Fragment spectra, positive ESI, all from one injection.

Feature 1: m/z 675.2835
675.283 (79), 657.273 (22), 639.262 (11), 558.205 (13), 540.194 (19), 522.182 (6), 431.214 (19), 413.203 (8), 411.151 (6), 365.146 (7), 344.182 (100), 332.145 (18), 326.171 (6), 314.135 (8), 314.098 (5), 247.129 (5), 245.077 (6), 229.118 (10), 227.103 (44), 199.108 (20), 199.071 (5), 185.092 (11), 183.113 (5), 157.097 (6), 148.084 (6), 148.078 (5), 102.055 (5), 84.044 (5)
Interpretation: Fragments: 657.273 C27H41N6O13+, 540.194 C22H30N5O11+, 431.214 C18H31N4O8+, 344.182 C15H26N3O6+, 227.103 C10H15N2O4+, 199.108 C9H15N2O3+. Ion C27H43N6O14+, likely [M+H]+ of C27H42N6O14; structure open. Class: Polypeptides. Observed at 221 s.

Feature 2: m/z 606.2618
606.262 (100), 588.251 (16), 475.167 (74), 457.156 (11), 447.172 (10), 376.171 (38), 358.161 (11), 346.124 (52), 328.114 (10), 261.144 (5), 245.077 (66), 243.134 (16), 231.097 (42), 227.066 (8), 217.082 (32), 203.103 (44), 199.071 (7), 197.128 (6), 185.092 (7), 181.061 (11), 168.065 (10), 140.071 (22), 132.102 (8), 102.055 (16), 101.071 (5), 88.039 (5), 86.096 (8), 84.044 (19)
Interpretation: Assigned ions: 475.167 C18H27N4O11+, 245.077 C9H13N2O6+. Ion C24H40N5O13+, likely [M+H]+ of C24H39N5O13; structure open. Observed at 224 s.

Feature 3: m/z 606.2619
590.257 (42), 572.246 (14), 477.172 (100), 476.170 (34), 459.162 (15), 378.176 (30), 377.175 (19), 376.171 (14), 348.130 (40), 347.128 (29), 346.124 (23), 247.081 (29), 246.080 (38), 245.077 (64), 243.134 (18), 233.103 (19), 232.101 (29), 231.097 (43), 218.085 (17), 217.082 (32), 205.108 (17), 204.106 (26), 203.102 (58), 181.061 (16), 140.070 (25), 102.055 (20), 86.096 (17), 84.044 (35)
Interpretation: Fragment formulas: 477.172 C19H29N2O12+, 348.130 C14H22NO9+, 245.077 C9H13N2O6+, 231.097 C9H15N2O5+, 203.102 C8H15N2O4+, 84.044 C4H6NO+. Ion C24H40N5O13+, likely [M+H]+ of C24H39N5O13; structure open. Observed at 225 s.

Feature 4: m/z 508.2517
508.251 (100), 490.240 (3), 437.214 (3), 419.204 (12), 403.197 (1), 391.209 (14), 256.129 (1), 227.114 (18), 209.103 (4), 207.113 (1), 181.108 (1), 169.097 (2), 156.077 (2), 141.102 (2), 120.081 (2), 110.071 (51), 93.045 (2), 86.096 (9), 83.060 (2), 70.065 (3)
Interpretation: Fragment formulas: 419.204 C19H27N6O5+, 391.209 C18H27N6O4+, 227.114 C9H15N4O3+, 110.071 C5H8N3+. Ion C22H34N7O7+, likely [M+H]+ of C22H33N7O7; structure open. Class: Polypeptides. Observed at 226 s.
Chance of each structure for C22H33N7O7 [M+H]+: CCC(C)C(NC(=O)CNC(=O)C1CCC(=O)N1)C(=O)NC(Cc1cnc[nH]1)C(=O)NC(C)C(=O)O (in silico) 0.21 | none of these 0.79

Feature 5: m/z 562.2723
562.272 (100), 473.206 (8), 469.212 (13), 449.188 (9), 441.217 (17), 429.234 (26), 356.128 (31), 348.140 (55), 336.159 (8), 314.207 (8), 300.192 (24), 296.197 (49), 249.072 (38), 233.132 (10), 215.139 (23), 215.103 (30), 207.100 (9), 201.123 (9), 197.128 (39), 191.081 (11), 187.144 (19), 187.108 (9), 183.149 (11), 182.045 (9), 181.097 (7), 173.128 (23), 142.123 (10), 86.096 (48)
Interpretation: Assigned ions: 348.140 C13H22N3O8+, 296.197 C15H26N3O3+. Ion C23H40N5O11+, likely [M+H]+ of C23H39N5O11; structure open. Class: Carboxylic acids and derivatives. Observed at 226 s.

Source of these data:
Species: Escherichia coli
MS platform: Orbitrap Fusion Lumos
Preparation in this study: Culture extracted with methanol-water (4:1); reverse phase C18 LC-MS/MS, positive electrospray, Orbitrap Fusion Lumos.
Run details: strain: BL21(DE3); material: bacterial culture; treatment: untreated; extract: methanol-water (4:1); method: C18 reverse phase, positive ESI, Orbitrap Fusion Lumos; genotype: expressing Bifidobacterium bile salt hydrolase; bile acid set: unconjugated (CD)
Dataset: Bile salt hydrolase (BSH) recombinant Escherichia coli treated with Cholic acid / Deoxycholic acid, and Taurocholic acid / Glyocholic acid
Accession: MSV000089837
